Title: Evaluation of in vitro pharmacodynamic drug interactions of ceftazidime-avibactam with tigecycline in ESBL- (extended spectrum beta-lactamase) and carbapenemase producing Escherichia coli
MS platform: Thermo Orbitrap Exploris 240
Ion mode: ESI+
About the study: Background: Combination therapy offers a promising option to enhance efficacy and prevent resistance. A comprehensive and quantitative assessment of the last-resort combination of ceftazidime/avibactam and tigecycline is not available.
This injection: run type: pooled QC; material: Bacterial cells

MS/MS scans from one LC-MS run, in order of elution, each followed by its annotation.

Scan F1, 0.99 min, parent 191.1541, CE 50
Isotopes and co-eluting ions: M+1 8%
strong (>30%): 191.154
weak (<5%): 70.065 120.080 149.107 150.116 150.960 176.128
Ion formula C12H19N2+; adduct and structure open.
Peak assignments: 70.065: C4H8N+ | 120.080: C8H10N+ loss of C4H9N | 149.107: C9H13N2+ loss of C3H6 | 150.116: C9H14N2+• | 191.154: precursor

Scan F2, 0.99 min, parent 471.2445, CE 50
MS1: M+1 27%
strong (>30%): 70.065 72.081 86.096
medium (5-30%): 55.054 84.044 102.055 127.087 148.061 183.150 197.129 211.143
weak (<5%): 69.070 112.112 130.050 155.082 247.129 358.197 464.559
C21H35N4O8+; most likely C21H34N4O8 as [M+H]+. No structure assigned.
Peak assignments: 55.054: C4H7+ | 69.070: C5H9+ | 70.065: C4H8N+ | 72.081: C4H10N+ | 84.044: C4H6NO+ | 86.096: C5H12N+ | 102.055: C4H8NO2+ | 127.087: C6H11N2O+ | 130.050: C5H8NO3+ | 148.061: C5H10NO4+ | 155.082: C7H11N2O2+ | 183.150: C10H19N2O+ | 197.129: C10H17N2O2+ | 211.143: C11H19N2O2+
Structure candidates for C21H34N4O8 [M+H]+, most likely first: 0.15 CCC(C)C(NC(=O)C1CCC(=O)N1)C(=O)NC(C(=O)NC(CCC(=O)O)C(=O)O)C(C)C (in silico) | 0.03 CC(C)CC(NC(=O)C1CCC(=O)N1)C(=O)NC(C(=O)NC(CCC(=O)O)C(=O)O)C(C)C (in silico) | 0.82 something else

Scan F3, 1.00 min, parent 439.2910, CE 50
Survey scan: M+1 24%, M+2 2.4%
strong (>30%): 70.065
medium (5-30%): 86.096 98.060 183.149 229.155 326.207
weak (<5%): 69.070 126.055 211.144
C22H39N4O5+; most likely C22H38N4O5 as [M+H]+. No structure assigned.
Peak assignments: 70.065: C4H8N+ | 86.096: C5H12N+ | 98.060: C5H8NO+ | 183.149: C10H19N2O+ | 229.155: C11H21N2O3+ | 326.207: C16H28N3O4+
Structure candidates for C22H38N4O5 [M+H]+, most likely first: 0.04 CC(C)CC(N)C(=O)N1CCCC1C(=O)N1CCCC1C(=O)NC(CC(C)C)C(=O)O | 0.04 CCC(C)C(NC(=O)C1CCCN1C(=O)C1CCCN1C(=O)C(N)CC(C)C)C(=O)O (in silico) | 0.03 CCC(C)C(N)C(=O)N1CCCC1C(=O)N1CCCC1C(=O)NC(C(=O)O)C(C)CC (in silico) | 0.03 CCC(C)C(N)C(=O)N1CCCC1C(=O)N1CCCC1C(=O)NC(CC(C)C)C(=O)O (in silico) | 0.86 something else
